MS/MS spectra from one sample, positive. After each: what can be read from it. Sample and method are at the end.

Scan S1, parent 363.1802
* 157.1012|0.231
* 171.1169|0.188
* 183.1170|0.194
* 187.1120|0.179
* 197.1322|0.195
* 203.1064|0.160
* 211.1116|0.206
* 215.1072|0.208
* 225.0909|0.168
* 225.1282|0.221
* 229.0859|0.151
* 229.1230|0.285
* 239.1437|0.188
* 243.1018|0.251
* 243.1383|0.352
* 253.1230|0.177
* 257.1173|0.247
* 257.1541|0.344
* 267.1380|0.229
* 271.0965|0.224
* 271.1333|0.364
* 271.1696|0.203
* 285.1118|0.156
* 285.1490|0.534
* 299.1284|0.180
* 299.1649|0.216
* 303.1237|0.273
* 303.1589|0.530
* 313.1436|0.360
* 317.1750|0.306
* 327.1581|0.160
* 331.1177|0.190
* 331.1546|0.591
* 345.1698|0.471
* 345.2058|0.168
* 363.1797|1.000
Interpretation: Likely formula C20H26O6 ([M+H]+, ion C20H27O6+). (p = 0.89). Retention time: 17.3 min.
Peak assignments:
m/z 157.1012 C12H13+
m/z 171.1169 C13H15+
m/z 183.1170 C14H15+
m/z 187.1120 C13H15O+
m/z 197.1322 C15H17+
m/z 203.1064 C13H15O2+
m/z 211.1116 C15H15O+
m/z 215.1072 C14H15O2+
m/z 225.1282 C16H17O+
m/z 229.0859 C14H13O3+
m/z 229.1230 C15H17O2+
m/z 239.1437 C17H19O+
m/z 243.1018 C15H15O3+
m/z 243.1383 C16H19O2+
m/z 253.1230 C17H17O2+
m/z 257.1173 C16H17O3+
m/z 257.1541 C17H21O2+
m/z 267.1380 C18H19O2+
m/z 271.1333 C17H19O3+
m/z 271.1696 C18H23O2+
m/z 285.1118 C17H17O4+
m/z 285.1490 C18H21O3+
m/z 299.1284 C18H19O4+
m/z 299.1649 C19H23O3+
m/z 303.1237 C17H19O5+
m/z 303.1589 C18H23O4+
m/z 313.1436 C19H21O4+
m/z 317.1750 C19H25O4+
m/z 331.1546 C19H23O5+
m/z 345.1698 C20H25O5+
m/z 363.1797 C20H27O6+ (precursor)

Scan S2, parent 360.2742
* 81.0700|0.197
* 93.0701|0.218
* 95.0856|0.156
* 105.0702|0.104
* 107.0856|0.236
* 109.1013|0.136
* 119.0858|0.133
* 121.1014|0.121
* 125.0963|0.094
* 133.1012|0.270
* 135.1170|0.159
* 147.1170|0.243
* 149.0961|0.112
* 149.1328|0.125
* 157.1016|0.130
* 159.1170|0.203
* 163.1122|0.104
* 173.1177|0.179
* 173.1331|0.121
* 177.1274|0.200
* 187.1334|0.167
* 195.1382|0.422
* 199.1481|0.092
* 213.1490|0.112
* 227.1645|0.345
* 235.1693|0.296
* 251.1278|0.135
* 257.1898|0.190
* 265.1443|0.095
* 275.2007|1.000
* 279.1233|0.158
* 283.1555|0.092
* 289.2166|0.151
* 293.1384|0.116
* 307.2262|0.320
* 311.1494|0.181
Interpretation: Likely formula C19H34O5 ([M+NH4]+, ion C19H38NO5+). (p = 0.93). Retention time: 17.3 min.
Peak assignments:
m/z 81.0700 C6H9+
m/z 93.0701 C7H9+
m/z 95.0856 C7H11+
m/z 105.0702 C8H9+
m/z 107.0856 C8H11+
m/z 109.1013 C8H13+
m/z 119.0858 C9H11+
m/z 121.1014 C9H13+
m/z 125.0963 C8H13O+
m/z 133.1012 C10H13+
m/z 135.1170 C10H15+
m/z 147.1170 C11H15+
m/z 149.0961 C10H13O+
m/z 149.1328 C11H17+
m/z 157.1016 C12H13+
m/z 159.1170 C12H15+
m/z 163.1122 C11H15O+
m/z 173.1177 C9H17O3+
m/z 173.1331 C13H17+
m/z 177.1274 C12H17O+
m/z 187.1334 C10H19O3+
m/z 195.1382 C12H19O2+
m/z 213.1490 C12H21O3+
m/z 227.1645 C13H23O3+
m/z 257.1898 C18H25O+
m/z 275.2007 C18H27O2+
m/z 289.2166 C19H29O2+
m/z 307.2262 C19H31O3+

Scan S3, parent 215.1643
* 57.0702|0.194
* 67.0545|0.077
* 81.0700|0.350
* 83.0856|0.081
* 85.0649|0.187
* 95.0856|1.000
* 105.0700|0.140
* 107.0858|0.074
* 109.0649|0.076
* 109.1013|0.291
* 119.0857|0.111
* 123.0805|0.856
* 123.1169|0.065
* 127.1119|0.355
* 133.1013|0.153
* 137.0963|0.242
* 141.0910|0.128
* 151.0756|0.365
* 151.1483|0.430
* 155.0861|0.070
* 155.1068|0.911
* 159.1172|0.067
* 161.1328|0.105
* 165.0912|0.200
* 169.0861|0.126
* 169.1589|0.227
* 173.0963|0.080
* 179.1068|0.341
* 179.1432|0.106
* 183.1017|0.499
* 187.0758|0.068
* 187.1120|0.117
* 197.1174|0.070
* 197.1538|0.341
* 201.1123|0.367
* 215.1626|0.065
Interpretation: Likely formula C12H22O3 ([M+H]+, ion C12H23O3+). (p = 0.96). Retention time: 17.3 min.
Peak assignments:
m/z 57.0702 C4H9+
m/z 67.0545 C5H7+
m/z 81.0700 C6H9+
m/z 83.0856 C6H11+
m/z 85.0649 C5H9O+
m/z 95.0856 C7H11+
m/z 105.0700 C8H9+
m/z 107.0858 C8H11+
m/z 109.0649 C7H9O+
m/z 109.1013 C8H13+
m/z 119.0857 C9H11+
m/z 123.1169 C9H15+
m/z 127.1119 C8H15O+
m/z 133.1013 C10H13+
m/z 137.0963 C9H13O+
m/z 141.0910 C8H13O2+
m/z 151.1483 C11H19+
m/z 155.1068 C9H15O2+
m/z 161.1328 C12H17+
m/z 169.1589 C11H21O+
m/z 179.1432 C12H19O+
m/z 197.1538 C12H21O2+
m/z 215.1626 C12H23O3+ (precursor)

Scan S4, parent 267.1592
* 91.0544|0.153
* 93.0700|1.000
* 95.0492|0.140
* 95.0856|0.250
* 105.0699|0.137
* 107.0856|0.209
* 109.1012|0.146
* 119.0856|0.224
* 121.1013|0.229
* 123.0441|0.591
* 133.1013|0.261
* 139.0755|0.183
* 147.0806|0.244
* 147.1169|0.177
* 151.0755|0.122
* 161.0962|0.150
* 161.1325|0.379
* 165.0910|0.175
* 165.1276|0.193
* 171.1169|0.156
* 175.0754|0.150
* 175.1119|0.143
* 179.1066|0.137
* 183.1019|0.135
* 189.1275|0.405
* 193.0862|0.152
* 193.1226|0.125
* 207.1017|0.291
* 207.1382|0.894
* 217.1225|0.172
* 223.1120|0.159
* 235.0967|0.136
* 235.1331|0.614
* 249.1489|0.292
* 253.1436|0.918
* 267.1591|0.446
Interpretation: Ion formula C15H23O4+; adduct and structure open. (p = 1.00). Retention time: 17.4 min.
Peak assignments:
m/z 91.0544 C7H7+
m/z 93.0700 C7H9+
m/z 95.0492 C6H7O+
m/z 95.0856 C7H11+
m/z 105.0699 C8H9+
m/z 107.0856 C8H11+
m/z 109.1012 C8H13+
m/z 119.0856 C9H11+
m/z 121.1013 C9H13+
m/z 123.0441 C7H7O2+
m/z 133.1013 C10H13+
m/z 139.0755 C8H11O2+
m/z 147.0806 C10H11O+
m/z 147.1169 C11H15+
m/z 151.0755 C9H11O2+
m/z 161.0962 C11H13O+
m/z 161.1325 C12H17+
m/z 165.0910 C10H13O2+
m/z 165.1276 C11H17O+
m/z 171.1169 C13H15+
m/z 175.1119 C12H15O+
m/z 179.1066 C11H15O2+
m/z 183.1019 C10H15O3+
m/z 189.1275 C13H17O+
m/z 193.0862 C11H13O3+
m/z 193.1226 C12H17O2+
m/z 207.1017 C12H15O3+
m/z 207.1382 C13H19O2+
m/z 217.1225 C14H17O2+
m/z 235.1331 C14H19O3+
m/z 249.1489 C15H21O3+
m/z 253.1436 C14H21O4+
m/z 267.1591 C15H23O4+ (precursor)

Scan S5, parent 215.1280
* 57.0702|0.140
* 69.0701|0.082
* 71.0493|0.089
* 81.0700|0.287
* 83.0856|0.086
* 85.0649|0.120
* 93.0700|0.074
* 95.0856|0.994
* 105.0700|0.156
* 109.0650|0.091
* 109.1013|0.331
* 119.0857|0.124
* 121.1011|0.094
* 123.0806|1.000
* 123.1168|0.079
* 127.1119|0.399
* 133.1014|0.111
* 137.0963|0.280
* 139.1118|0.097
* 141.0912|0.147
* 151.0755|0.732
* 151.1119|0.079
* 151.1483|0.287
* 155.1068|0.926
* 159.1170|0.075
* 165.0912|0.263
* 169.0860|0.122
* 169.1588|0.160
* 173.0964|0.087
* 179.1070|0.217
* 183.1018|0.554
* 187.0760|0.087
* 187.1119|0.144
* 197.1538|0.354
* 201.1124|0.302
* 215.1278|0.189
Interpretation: Ion formula C11H19O4+; adduct and structure open. (p = 1.00). Retention time: 17.4 min.
Peak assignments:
m/z 57.0702 C4H9+
m/z 69.0701 C5H9+
m/z 71.0493 C4H7O+
m/z 81.0700 C6H9+
m/z 83.0856 C6H11+
m/z 85.0649 C5H9O+
m/z 93.0700 C7H9+
m/z 95.0856 C7H11+
m/z 105.0700 C8H9+
m/z 109.0650 C7H9O+
m/z 109.1013 C8H13+
m/z 119.0857 C9H11+
m/z 121.1011 C9H13+
m/z 123.0806 C8H11O+
m/z 123.1168 C9H15+
m/z 127.1119 C8H15O+
m/z 133.1014 C10H13+
m/z 137.0963 C9H13O+
m/z 139.1118 C9H15O+
m/z 141.0912 C8H13O2+
m/z 151.0755 C9H11O2+
m/z 151.1119 C10H15O+
m/z 155.1068 C9H15O2+
m/z 165.0912 C10H13O2+
m/z 169.0860 C9H13O3+
m/z 179.1070 C11H15O2+
m/z 183.1018 C10H15O3+
m/z 201.1124 C10H17O4+
m/z 215.1278 C11H19O4+ (precursor)

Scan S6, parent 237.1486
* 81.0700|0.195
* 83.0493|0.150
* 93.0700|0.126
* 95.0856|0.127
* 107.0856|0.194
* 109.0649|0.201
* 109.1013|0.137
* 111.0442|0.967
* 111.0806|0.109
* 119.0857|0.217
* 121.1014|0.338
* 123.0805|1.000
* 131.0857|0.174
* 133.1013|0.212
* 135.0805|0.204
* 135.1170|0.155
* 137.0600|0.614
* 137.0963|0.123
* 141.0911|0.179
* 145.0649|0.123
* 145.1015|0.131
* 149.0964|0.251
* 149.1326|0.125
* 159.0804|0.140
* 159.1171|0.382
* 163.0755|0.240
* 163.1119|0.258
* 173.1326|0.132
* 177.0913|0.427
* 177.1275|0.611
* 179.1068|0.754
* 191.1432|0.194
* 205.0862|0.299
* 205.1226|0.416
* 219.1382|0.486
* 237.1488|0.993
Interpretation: Likely formula C14H20O3 ([M+H]+, ion C14H21O3+). (p = 0.85). Retention time: 17.4 min.
Peak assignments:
m/z 81.0700 C6H9+
m/z 83.0493 C5H7O+
m/z 93.0700 C7H9+
m/z 95.0856 C7H11+
m/z 107.0856 C8H11+
m/z 109.0649 C7H9O+
m/z 109.1013 C8H13+
m/z 111.0442 C6H7O2+
m/z 111.0806 C7H11O+
m/z 119.0857 C9H11+
m/z 121.1014 C9H13+
m/z 123.0805 C8H11O+
m/z 131.0857 C10H11+
m/z 133.1013 C10H13+
m/z 135.0805 C9H11O+
m/z 135.1170 C10H15+
m/z 137.0600 C8H9O2+
m/z 137.0963 C9H13O+
m/z 141.0911 C8H13O2+
m/z 145.1015 C11H13+
m/z 149.0964 C10H13O+
m/z 149.1326 C11H17+
m/z 159.0804 C11H11O+
m/z 159.1171 C12H15+
m/z 163.0755 C10H11O2+
m/z 163.1119 C11H15O+
m/z 173.1326 C13H17+
m/z 177.0913 C11H13O2+
m/z 177.1275 C12H17O+
m/z 179.1068 C11H15O2+
m/z 191.1432 C13H19O+
m/z 205.1226 C13H17O2+
m/z 219.1382 C14H19O2+
m/z 237.1488 C14H21O3+ (precursor)

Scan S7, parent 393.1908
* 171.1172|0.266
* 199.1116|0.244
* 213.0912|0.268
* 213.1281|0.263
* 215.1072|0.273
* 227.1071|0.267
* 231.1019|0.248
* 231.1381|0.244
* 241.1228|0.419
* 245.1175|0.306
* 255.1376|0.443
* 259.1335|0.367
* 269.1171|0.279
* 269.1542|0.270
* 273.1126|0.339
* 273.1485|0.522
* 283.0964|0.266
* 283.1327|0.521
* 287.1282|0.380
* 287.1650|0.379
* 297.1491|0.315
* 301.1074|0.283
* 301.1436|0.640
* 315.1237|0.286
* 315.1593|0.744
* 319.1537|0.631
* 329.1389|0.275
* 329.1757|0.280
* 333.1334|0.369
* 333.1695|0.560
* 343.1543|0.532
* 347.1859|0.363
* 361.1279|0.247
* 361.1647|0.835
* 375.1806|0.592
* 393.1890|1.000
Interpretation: Ion formula C21H29O7+; adduct and structure open. (p = 1.00). Retention time: 17.2 min.
Peak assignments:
m/z 171.1172 C13H15+
m/z 199.1116 C14H15O+
m/z 213.0912 C14H13O2+
m/z 213.1281 C15H17O+
m/z 215.1072 C14H15O2+
m/z 227.1071 C15H15O2+
m/z 231.1019 C14H15O3+
m/z 231.1381 C15H19O2+
m/z 241.1228 C16H17O2+
m/z 245.1175 C15H17O3+
m/z 255.1376 C17H19O2+
m/z 259.1335 C16H19O3+
m/z 269.1542 C18H21O2+
m/z 273.1126 C16H17O4+
m/z 273.1485 C17H21O3+
m/z 283.1327 C18H19O3+
m/z 287.1282 C17H19O4+
m/z 287.1650 C18H23O3+
m/z 297.1491 C19H21O3+
m/z 301.1436 C18H21O4+
m/z 315.1237 C18H19O5+
m/z 315.1593 C19H23O4+
m/z 319.1537 C18H23O5+
m/z 329.1389 C19H21O5+
m/z 329.1757 C20H25O4+
m/z 333.1334 C18H21O6+
m/z 333.1695 C19H25O5+
m/z 343.1543 C20H23O5+
m/z 347.1859 C20H27O5+
m/z 361.1647 C20H25O6+
m/z 375.1806 C21H27O6+
m/z 393.1890 C21H29O7+ (precursor)

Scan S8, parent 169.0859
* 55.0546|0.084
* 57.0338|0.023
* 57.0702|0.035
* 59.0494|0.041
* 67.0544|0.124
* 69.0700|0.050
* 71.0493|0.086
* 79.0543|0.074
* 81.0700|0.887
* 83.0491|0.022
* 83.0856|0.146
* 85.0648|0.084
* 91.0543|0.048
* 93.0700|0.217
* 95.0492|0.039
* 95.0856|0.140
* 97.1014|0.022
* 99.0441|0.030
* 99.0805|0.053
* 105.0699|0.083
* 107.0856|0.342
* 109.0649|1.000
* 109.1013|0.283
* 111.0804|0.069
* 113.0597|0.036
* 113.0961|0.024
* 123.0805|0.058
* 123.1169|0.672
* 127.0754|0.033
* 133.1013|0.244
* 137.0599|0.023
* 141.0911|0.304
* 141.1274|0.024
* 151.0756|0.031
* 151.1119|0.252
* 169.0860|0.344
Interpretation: Ion formula C9H13O3+; adduct and structure open. (p = 0.99). Retention time: 17.3 min.
Peak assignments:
m/z 55.0546 C4H7+
m/z 59.0494 C3H7O+
m/z 67.0544 C5H7+
m/z 69.0700 C5H9+
m/z 71.0493 C4H7O+
m/z 79.0543 C6H7+
m/z 81.0700 C6H9+
m/z 83.0856 C6H11+
m/z 85.0648 C5H9O+
m/z 91.0543 C7H7+
m/z 93.0700 C7H9+
m/z 95.0856 C7H11+
m/z 99.0805 C6H11O+
m/z 105.0699 C8H9+
m/z 107.0856 C8H11+
m/z 109.0649 C7H9O+
m/z 111.0804 C7H11O+
m/z 123.0805 C8H11O+
m/z 141.0911 C8H13O2+
m/z 169.0860 C9H13O3+ (precursor)

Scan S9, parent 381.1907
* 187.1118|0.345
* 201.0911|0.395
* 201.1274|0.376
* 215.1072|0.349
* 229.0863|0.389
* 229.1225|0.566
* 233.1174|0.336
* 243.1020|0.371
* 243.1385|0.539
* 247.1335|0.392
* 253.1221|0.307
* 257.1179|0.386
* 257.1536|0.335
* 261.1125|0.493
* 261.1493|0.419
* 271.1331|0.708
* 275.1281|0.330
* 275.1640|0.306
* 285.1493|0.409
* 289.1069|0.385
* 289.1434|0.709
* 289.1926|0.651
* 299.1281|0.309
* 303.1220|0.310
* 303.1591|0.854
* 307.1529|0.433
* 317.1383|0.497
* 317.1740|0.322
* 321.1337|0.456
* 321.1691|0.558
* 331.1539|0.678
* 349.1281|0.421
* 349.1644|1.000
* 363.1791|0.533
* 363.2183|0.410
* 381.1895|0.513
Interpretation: Likely formula C20H28O7 ([M+H]+, ion C20H29O7+). (p = 0.88). Retention time: 17.4 min.
Peak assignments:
m/z 187.1118 C13H15O+
m/z 201.0911 C13H13O2+
m/z 201.1274 C14H17O+
m/z 215.1072 C14H15O2+
m/z 229.1225 C15H17O2+
m/z 233.1174 C14H17O3+
m/z 243.1385 C16H19O2+
m/z 247.1335 C15H19O3+
m/z 253.1221 C17H17O2+
m/z 257.1536 C17H21O2+
m/z 261.1125 C15H17O4+
m/z 261.1493 C16H21O3+
m/z 271.1331 C17H19O3+
m/z 275.1281 C16H19O4+
m/z 275.1640 C17H23O3+
m/z 285.1493 C18H21O3+
m/z 289.1434 C17H21O4+
m/z 299.1281 C18H19O4+
m/z 303.1591 C18H23O4+
m/z 317.1383 C18H21O5+
m/z 321.1337 C17H21O6+
m/z 321.1691 C18H25O5+
m/z 331.1539 C19H23O5+
m/z 349.1644 C19H25O6+
m/z 381.1895 C20H29O7+ (precursor)

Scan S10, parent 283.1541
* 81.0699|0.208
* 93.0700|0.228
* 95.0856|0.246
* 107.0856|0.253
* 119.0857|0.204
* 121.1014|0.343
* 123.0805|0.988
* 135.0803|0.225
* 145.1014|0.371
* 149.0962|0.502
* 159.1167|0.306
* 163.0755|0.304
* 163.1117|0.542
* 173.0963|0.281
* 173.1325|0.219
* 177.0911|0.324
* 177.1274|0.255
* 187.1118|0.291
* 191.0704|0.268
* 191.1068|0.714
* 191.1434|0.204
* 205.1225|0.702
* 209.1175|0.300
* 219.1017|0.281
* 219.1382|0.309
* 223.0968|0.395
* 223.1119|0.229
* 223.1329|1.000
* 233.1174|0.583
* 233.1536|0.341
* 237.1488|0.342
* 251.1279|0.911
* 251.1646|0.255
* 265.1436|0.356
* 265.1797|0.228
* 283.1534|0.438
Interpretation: Ion formula C15H23O5+; adduct and structure open. (p = 1.00). Retention time: 17.3 min.
Peak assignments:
m/z 81.0699 C6H9+
m/z 93.0700 C7H9+
m/z 95.0856 C7H11+
m/z 107.0856 C8H11+
m/z 119.0857 C9H11+
m/z 121.1014 C9H13+
m/z 123.0805 C8H11O+
m/z 135.0803 C9H11O+
m/z 145.1014 C11H13+
m/z 149.0962 C10H13O+
m/z 159.1167 C12H15+
m/z 163.0755 C10H11O2+
m/z 163.1117 C11H15O+
m/z 173.0963 C12H13O+
m/z 173.1325 C13H17+
m/z 177.0911 C11H13O2+
m/z 177.1274 C12H17O+
m/z 187.1118 C13H15O+
m/z 191.1068 C12H15O2+
m/z 191.1434 C13H19O+
m/z 205.1225 C13H17O2+
m/z 209.1175 C12H17O3+
m/z 219.1017 C13H15O3+
m/z 219.1382 C14H19O2+
m/z 223.0968 C12H15O4+
m/z 223.1329 C13H19O3+
m/z 233.1174 C14H17O3+
m/z 237.1488 C14H21O3+
m/z 251.1279 C14H19O4+
m/z 265.1436 C15H21O4+
m/z 283.1534 C15H23O5+ (precursor)

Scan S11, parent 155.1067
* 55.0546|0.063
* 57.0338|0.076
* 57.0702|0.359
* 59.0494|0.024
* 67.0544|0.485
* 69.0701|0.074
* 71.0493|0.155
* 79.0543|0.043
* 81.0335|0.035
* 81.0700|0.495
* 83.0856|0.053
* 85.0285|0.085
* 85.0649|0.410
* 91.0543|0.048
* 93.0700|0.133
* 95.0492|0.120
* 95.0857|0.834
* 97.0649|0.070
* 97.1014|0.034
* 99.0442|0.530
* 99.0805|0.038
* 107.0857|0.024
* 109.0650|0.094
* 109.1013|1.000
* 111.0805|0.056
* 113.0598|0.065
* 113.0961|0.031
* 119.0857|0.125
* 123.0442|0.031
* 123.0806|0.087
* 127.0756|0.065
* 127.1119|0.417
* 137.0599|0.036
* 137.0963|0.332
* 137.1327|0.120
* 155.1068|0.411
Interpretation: Ion formula C9H15O2+; adduct and structure open. (p = 1.00). Retention time: 17.4 min.
Peak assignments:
m/z 55.0546 C4H7+
m/z 57.0338 C3H5O+
m/z 57.0702 C4H9+
m/z 67.0544 C5H7+
m/z 69.0701 C5H9+
m/z 71.0493 C4H7O+
m/z 79.0543 C6H7+
m/z 81.0700 C6H9+
m/z 83.0856 C6H11+
m/z 85.0285 C4H5O2+
m/z 85.0649 C5H9O+
m/z 91.0543 C7H7+
m/z 93.0700 C7H9+
m/z 95.0492 C6H7O+
m/z 95.0857 C7H11+
m/z 97.0649 C6H9O+
m/z 99.0442 C5H7O2+
m/z 109.0650 C7H9O+
m/z 109.1013 C8H13+
m/z 111.0805 C7H11O+
m/z 113.0598 C6H9O2+
m/z 119.0857 C9H11+
m/z 123.0806 C8H11O+
m/z 127.0756 C7H11O2+
m/z 127.1119 C8H15O+
m/z 137.0963 C9H13O+
m/z 155.1068 C9H15O2+ (precursor)

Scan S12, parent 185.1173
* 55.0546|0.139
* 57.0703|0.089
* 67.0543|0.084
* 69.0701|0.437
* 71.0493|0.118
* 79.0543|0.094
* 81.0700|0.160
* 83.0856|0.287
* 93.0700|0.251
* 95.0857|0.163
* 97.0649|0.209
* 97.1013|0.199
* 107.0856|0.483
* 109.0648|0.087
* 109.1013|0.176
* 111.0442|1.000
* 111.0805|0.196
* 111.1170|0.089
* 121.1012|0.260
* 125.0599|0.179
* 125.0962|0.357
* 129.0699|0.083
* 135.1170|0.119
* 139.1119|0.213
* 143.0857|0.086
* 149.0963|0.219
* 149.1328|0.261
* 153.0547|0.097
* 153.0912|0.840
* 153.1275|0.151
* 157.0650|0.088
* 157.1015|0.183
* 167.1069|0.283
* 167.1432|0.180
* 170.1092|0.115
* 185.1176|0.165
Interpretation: Likely formula C10H16O3 ([M+H]+, ion C10H17O3+). (p = 0.85). Retention time: 17.4 min.
Peak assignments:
m/z 55.0546 C4H7+
m/z 57.0703 C4H9+
m/z 67.0543 C5H7+
m/z 69.0701 C5H9+
m/z 71.0493 C4H7O+
m/z 79.0543 C6H7+
m/z 81.0700 C6H9+
m/z 83.0856 C6H11+
m/z 93.0700 C7H9+
m/z 95.0857 C7H11+
m/z 97.0649 C6H9O+
m/z 97.1013 C7H13+
m/z 107.0856 C8H11+
m/z 109.0648 C7H9O+
m/z 109.1013 C8H13+
m/z 111.0442 C6H7O2+
m/z 111.0805 C7H11O+
m/z 111.1170 C8H15+
m/z 121.1012 C9H13+
m/z 125.0599 C7H9O2+
m/z 125.0962 C8H13O+
m/z 139.1119 C9H15O+
m/z 149.0963 C10H13O+
m/z 153.0912 C9H13O2+
m/z 167.1069 C10H15O2+
m/z 185.1176 C10H17O3+ (precursor)

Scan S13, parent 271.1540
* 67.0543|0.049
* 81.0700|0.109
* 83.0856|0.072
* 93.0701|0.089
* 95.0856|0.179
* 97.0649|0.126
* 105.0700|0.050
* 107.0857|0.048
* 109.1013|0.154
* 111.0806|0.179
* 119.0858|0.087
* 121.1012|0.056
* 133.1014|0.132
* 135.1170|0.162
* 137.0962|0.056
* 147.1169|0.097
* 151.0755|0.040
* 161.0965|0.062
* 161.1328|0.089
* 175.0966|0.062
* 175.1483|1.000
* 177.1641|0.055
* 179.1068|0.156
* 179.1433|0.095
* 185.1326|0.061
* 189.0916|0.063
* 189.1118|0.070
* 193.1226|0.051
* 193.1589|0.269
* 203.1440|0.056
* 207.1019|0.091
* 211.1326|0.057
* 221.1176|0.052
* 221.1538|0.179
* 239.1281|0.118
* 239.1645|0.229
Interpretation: Ion formula C14H23O5+; adduct and structure open. (p = 0.95). Retention time: 17.4 min.
Peak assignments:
m/z 67.0543 C5H7+
m/z 81.0700 C6H9+
m/z 83.0856 C6H11+
m/z 93.0701 C7H9+
m/z 95.0856 C7H11+
m/z 97.0649 C6H9O+
m/z 105.0700 C8H9+
m/z 107.0857 C8H11+
m/z 109.1013 C8H13+
m/z 111.0806 C7H11O+
m/z 119.0858 C9H11+
m/z 121.1012 C9H13+
m/z 133.1014 C10H13+
m/z 135.1170 C10H15+
m/z 137.0962 C9H13O+
m/z 147.1169 C11H15+
m/z 161.0965 C11H13O+
m/z 161.1328 C12H17+
m/z 175.0966 C8H15O4+
m/z 175.1483 C13H19+
m/z 179.1068 C11H15O2+
m/z 179.1433 C12H19O+
m/z 189.0916 C12H13O2+
m/z 189.1118 C9H17O4+
m/z 193.1226 C12H17O2+
m/z 193.1589 C13H21O+
m/z 207.1019 C12H15O3+
m/z 211.1326 C12H19O3+
m/z 221.1176 C13H17O3+
m/z 239.1281 C13H19O4+

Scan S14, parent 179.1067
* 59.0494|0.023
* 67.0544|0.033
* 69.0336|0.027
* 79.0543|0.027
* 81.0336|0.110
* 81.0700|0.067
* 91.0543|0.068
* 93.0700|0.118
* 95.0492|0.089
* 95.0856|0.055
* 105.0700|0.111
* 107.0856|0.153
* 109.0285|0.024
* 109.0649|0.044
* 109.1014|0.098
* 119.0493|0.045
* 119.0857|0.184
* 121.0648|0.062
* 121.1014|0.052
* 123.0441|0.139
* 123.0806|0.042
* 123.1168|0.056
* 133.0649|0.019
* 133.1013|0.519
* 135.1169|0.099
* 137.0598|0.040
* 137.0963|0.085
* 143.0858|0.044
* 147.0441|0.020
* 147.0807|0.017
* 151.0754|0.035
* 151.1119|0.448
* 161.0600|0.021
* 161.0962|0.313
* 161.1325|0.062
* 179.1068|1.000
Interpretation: Ion formula C11H15O2+; adduct and structure open. (p = 1.00) May be an in-source fragment of S13. Retention time: 17.4 min.
Peak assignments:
m/z 59.0494 C3H7O+
m/z 67.0544 C5H7+
m/z 69.0336 C4H5O+
m/z 79.0543 C6H7+
m/z 81.0336 C5H5O+
m/z 81.0700 C6H9+
m/z 91.0543 C7H7+
m/z 93.0700 C7H9+
m/z 95.0492 C6H7O+
m/z 95.0856 C7H11+
m/z 105.0700 C8H9+
m/z 107.0856 C8H11+
m/z 109.0285 C6H5O2+
m/z 109.0649 C7H9O+
m/z 109.1014 C8H13+
m/z 119.0493 C8H7O+
m/z 119.0857 C9H11+
m/z 121.0648 C8H9O+
m/z 121.1014 C9H13+
m/z 123.0441 C7H7O2+
m/z 123.0806 C8H11O+
m/z 123.1168 C9H15+
m/z 133.1013 C10H13+
m/z 135.1169 C10H15+
m/z 137.0598 C8H9O2+
m/z 137.0963 C9H13O+
m/z 143.0858 C11H11+
m/z 151.0754 C9H11O2+
m/z 151.1119 C10H15O+
m/z 161.0962 C11H13O+
m/z 179.1068 C11H15O2+ (precursor)

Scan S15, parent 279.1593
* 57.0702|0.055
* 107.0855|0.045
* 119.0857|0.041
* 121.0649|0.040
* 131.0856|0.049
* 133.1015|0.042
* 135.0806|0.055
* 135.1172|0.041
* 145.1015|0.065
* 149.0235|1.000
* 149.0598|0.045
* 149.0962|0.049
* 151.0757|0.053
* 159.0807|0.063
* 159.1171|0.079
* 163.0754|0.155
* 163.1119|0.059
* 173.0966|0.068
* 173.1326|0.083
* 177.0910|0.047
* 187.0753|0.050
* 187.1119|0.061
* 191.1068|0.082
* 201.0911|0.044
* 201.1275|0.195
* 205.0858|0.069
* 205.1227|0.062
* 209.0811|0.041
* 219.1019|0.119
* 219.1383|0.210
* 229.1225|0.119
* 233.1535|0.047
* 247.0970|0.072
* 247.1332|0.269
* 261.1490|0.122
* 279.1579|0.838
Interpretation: Ion formula C16H23O4+; adduct and structure open. (p = 1.00). Retention time: 17.4 min.
Peak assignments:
m/z 57.0702 C4H9+
m/z 107.0855 C8H11+
m/z 119.0857 C9H11+
m/z 131.0856 C10H11+
m/z 133.1015 C10H13+
m/z 135.0806 C9H11O+
m/z 135.1172 C10H15+
m/z 145.1015 C11H13+
m/z 149.0235 C8H5O3+
m/z 149.0598 C9H9O2+
m/z 149.0962 C10H13O+
m/z 151.0757 C9H11O2+
m/z 159.0807 C11H11O+
m/z 159.1171 C12H15+
m/z 163.0754 C10H11O2+
m/z 163.1119 C11H15O+
m/z 173.0966 C12H13O+
m/z 173.1326 C13H17+
m/z 177.0910 C11H13O2+
m/z 187.1119 C13H15O+
m/z 191.1068 C12H15O2+
m/z 201.0911 C13H13O2+
m/z 201.1275 C14H17O+
m/z 205.0858 C12H13O3+
m/z 205.1227 C13H17O2+
m/z 209.0811 C11H13O4+
m/z 219.1019 C13H15O3+
m/z 219.1383 C14H19O2+
m/z 229.1225 C15H17O2+
m/z 233.1535 C15H21O2+
m/z 247.1332 C15H19O3+
m/z 261.1490 C16H21O3+
m/z 279.1579 C16H23O4+ (precursor)

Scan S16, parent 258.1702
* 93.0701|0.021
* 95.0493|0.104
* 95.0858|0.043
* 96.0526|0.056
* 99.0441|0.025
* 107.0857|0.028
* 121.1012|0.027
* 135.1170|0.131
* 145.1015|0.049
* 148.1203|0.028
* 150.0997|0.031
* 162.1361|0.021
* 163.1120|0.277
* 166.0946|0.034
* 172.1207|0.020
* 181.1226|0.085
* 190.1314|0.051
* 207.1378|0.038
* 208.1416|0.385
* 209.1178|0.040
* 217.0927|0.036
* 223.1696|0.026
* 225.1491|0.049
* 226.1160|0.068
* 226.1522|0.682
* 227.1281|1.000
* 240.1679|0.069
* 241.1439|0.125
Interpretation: Likely formula C13H20O4 ([M+NH4]+, ion C13H24NO4+). (p = 0.99). Retention time: 17.3 min.
Peak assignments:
m/z 95.0493 C6H7O+
m/z 95.0858 C7H11+
m/z 135.1170 C10H15+
m/z 145.1015 C11H13+
m/z 163.1120 C11H15O+
m/z 181.1226 C11H17O2+
m/z 209.1178 C12H17O3+
m/z 227.1281 C12H19O4+
m/z 241.1439 C13H21O4+

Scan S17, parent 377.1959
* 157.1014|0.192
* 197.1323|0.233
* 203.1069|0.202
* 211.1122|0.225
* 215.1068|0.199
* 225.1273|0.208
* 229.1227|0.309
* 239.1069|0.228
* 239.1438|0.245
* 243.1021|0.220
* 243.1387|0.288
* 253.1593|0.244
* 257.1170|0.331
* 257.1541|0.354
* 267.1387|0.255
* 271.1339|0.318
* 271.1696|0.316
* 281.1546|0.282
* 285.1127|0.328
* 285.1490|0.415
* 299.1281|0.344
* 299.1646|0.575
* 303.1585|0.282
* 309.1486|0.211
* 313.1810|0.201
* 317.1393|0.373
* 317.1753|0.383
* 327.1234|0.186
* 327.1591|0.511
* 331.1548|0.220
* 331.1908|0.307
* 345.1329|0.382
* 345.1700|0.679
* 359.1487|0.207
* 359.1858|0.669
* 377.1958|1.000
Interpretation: Likely formula C21H28O6 ([M+H]+, ion C21H29O6+). (p = 0.90). Retention time: 17.3 min.
Peak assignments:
m/z 157.1014 C12H13+
m/z 197.1323 C15H17+
m/z 203.1069 C13H15O2+
m/z 211.1122 C15H15O+
m/z 215.1068 C14H15O2+
m/z 225.1273 C16H17O+
m/z 229.1227 C15H17O2+
m/z 239.1438 C17H19O+
m/z 243.1021 C15H15O3+
m/z 243.1387 C16H19O2+
m/z 253.1593 C18H21O+
m/z 257.1170 C16H17O3+
m/z 257.1541 C17H21O2+
m/z 267.1387 C18H19O2+
m/z 271.1339 C17H19O3+
m/z 271.1696 C18H23O2+
m/z 281.1546 C19H21O2+
m/z 285.1490 C18H21O3+
m/z 299.1281 C18H19O4+
m/z 299.1646 C19H23O3+
m/z 303.1585 C18H23O4+
m/z 309.1486 C20H21O3+
m/z 313.1810 C20H25O3+
m/z 317.1393 C18H21O5+
m/z 317.1753 C19H25O4+
m/z 327.1591 C20H23O4+
m/z 331.1548 C19H23O5+
m/z 331.1908 C20H27O4+
m/z 345.1700 C20H25O5+
m/z 359.1858 C21H27O5+
m/z 377.1958 C21H29O6+ (precursor)

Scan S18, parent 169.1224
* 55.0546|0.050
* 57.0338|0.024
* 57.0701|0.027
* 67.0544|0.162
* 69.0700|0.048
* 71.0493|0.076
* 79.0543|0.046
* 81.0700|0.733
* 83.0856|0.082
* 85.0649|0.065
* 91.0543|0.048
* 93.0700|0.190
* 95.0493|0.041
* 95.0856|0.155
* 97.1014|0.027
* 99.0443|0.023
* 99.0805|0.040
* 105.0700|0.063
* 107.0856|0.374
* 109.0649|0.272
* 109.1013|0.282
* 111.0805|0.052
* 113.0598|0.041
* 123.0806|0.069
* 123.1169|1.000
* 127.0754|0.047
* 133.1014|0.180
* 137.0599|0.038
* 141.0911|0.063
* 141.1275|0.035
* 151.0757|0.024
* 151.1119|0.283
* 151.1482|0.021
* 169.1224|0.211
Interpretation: Ion formula C10H17O2+; adduct and structure open. (p = 1.00). Retention time: 17.4 min.
Peak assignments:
m/z 55.0546 C4H7+
m/z 67.0544 C5H7+
m/z 69.0700 C5H9+
m/z 71.0493 C4H7O+
m/z 79.0543 C6H7+
m/z 81.0700 C6H9+
m/z 83.0856 C6H11+
m/z 85.0649 C5H9O+
m/z 91.0543 C7H7+
m/z 93.0700 C7H9+
m/z 95.0493 C6H7O+
m/z 95.0856 C7H11+
m/z 105.0700 C8H9+
m/z 107.0856 C8H11+
m/z 109.0649 C7H9O+
m/z 109.1013 C8H13+
m/z 111.0805 C7H11O+
m/z 113.0598 C6H9O2+
m/z 123.0806 C8H11O+
m/z 123.1169 C9H15+
m/z 127.0754 C7H11O2+
m/z 133.1014 C10H13+
m/z 141.0911 C8H13O2+
m/z 151.1119 C10H15O+
m/z 169.1224 C10H17O2+ (precursor)

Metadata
Source given for the study: environmental samples
Preparation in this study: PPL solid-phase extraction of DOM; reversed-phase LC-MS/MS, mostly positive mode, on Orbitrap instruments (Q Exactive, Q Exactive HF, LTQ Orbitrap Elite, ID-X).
Run details: method: laboratory 24; material: algae extract 45% in marine DOM; extract: PPL solid-phase extraction
Data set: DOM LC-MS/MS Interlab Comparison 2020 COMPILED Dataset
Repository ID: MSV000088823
